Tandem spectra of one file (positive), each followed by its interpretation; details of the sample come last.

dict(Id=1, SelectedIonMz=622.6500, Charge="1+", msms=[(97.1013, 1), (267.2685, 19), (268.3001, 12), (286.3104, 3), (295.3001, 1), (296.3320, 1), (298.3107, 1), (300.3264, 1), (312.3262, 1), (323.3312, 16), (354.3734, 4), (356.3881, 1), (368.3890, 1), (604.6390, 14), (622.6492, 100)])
C41H84NO2+; most likely C41H83NO2 as [M+H]+. No structure assigned. (p = 0.93). Retention time: 66.4 min.
Chance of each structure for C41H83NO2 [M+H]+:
  CCCCCCCCCCCCCCCCCCCCCCC(=O)NC(C)C(O)CCCCCCCCCCCCCCC (in silico): 0.19
  not listed: 0.81
Peak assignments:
  267.2685 C18H35O+
  268.3001 C18H38N+
  286.3104 C18H40NO+
  295.3001 C20H39O+
  298.3107 C19H40NO+
  300.3264 C19H42NO+
  323.3312 C22H43O+
  354.3734 C23H48NO+
  356.3881 C23H50NO+
  604.6390 C41H82NO+ loss of H2O
  622.6492 precursor

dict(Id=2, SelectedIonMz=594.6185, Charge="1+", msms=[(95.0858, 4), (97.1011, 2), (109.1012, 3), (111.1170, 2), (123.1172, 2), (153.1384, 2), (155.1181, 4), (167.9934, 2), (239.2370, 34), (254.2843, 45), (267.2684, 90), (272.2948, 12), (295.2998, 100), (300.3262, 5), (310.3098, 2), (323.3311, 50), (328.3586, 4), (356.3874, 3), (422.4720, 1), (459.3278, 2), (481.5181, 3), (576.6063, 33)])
Ion C39H80NO2+; neutral C39H79NO2, RDBE 1; structure open. Retention time: 65.4 min.
Peak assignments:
  239.2370 C16H31O+
  254.2843 C17H36N+
  267.2684 C18H35O+
  272.2948 C17H38NO+
  295.2998 C20H39O+
  300.3262 C19H42NO+
  323.3311 C22H43O+
  328.3586 C21H46NO+
  576.6063 C39H78NO+ loss of H2O

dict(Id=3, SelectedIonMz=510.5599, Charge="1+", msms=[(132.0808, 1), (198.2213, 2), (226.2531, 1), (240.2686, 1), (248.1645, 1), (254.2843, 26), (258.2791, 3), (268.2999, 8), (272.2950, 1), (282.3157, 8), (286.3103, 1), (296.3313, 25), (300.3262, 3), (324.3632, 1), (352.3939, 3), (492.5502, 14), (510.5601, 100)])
C34H72NO+; most likely C34H71NO as [M+H]+. No structure assigned. (p = 0.96). Retention time: 65.2 min.
Peak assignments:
  198.2213 C13H28N+
  254.2843 C17H36N+
  258.2791 C16H36NO+
  268.2999 C18H38N+
  282.3157 C19H40N+
  296.3313 C20H42N+
  300.3262 C19H42NO+
  352.3939 C24H50N+
  492.5502 C34H70N+ loss of H2O
  510.5601 precursor

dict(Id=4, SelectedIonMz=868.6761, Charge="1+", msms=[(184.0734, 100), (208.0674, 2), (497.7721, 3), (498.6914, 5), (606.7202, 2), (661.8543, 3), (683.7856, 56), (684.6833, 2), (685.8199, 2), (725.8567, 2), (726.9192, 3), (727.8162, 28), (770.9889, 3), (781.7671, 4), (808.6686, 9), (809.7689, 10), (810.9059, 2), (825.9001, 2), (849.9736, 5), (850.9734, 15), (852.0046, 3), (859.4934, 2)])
phosphatidylcholine; PC 42:3; C50H94NO8P; [M+H]+. Retention time: 64.8 min.
Peak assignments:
  184.0734 C5H15NO4P+

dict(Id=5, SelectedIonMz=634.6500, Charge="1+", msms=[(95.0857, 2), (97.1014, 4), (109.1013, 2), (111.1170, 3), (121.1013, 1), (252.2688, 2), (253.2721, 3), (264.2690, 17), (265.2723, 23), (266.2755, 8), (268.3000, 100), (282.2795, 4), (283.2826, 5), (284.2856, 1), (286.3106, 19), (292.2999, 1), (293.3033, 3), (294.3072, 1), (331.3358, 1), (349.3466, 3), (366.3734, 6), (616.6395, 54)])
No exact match. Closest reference: Cer 42:2;O2 ([M+H-H2O]+ 630.6184), shifted by +4.0313 (+H4). That gives C42H84NO2+. Likely change: four more hydrogens. Treat the relationship as a lead only. Retention time: 65.5 min.
Peak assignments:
  252.2688 C17H34N+
  264.2690 C18H34N+
  268.3000 C18H38N+
  282.2795 C18H36NO+
  286.3106 C18H40NO+
  616.6395 C42H82NO+ loss of H2O

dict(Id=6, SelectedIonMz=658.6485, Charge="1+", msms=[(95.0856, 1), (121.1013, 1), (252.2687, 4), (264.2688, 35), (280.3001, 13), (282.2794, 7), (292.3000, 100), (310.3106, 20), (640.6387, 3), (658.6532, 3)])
ceramide; Cer 44:2;O2; C44H85NO3; [M+H-H2O]+. Retention time: 65.4 min.
Peak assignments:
  252.2687 C17H34N+
  264.2688 C18H34N+
  280.3001 C19H38N+
  282.2794 C18H36NO+
  292.3000 C20H38N+
  310.3106 C20H40NO+
  658.6532 precursor

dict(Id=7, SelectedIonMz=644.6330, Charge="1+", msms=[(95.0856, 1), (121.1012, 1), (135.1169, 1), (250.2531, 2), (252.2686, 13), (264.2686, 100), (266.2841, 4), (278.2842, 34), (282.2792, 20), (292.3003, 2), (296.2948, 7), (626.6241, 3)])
Lipid: Cer 43:2;O2 (C43H83NO3, [M+H-H2O]+). Retention time: 64.7 min.
Peak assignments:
  252.2686 C17H34N+
  264.2686 C18H34N+
  266.2841 C18H36N+
  278.2842 C19H36N+
  282.2792 C18H36NO+
  296.2948 C19H38NO+

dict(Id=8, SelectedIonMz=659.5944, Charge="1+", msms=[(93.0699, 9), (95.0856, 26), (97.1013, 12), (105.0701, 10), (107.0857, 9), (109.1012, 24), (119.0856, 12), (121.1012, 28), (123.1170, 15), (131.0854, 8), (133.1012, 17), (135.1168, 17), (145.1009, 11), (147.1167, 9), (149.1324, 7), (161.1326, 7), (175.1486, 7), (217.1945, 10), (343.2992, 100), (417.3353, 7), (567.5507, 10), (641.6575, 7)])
Ion formula C43H79O4+; adduct and structure open. Class: Glycerolipids. (p = 0.94). Retention time: 64.8 min.
Peak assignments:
  93.0699 C7H9+
  95.0856 C7H11+
  97.1013 C7H13+
  105.0701 C8H9+
  107.0857 C8H11+
  109.1012 C8H13+
  119.0856 C9H11+
  121.1012 C9H13+
  123.1170 C9H15+
  131.0854 C10H11+
  133.1012 C10H13+
  135.1168 C10H15+
  145.1009 C11H13+
  147.1167 C11H15+
  149.1324 C11H17+
  161.1326 C12H17+
  175.1486 C13H19+
  217.1945 C16H25+
  343.2992 C24H39O+
  417.3353 C27H45O3+
  567.5507 C40H71O+ loss of C3H8O3

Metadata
Organism or sample type: Mus musculus; MERS coronavirus
Acquired on: LTQ Orbitrap Velos
Method: lipidomics LC-MS/MS positive mode, LTQ Orbitrap Velos, HSS T3
Time: day 7
Strain: C57BL/6J-hDPP4
Treatment: icMERS-CoV MA1 infection, 5x10^6 pfu
Dose: 5x10^6 pfu
Material: lung
Dataset: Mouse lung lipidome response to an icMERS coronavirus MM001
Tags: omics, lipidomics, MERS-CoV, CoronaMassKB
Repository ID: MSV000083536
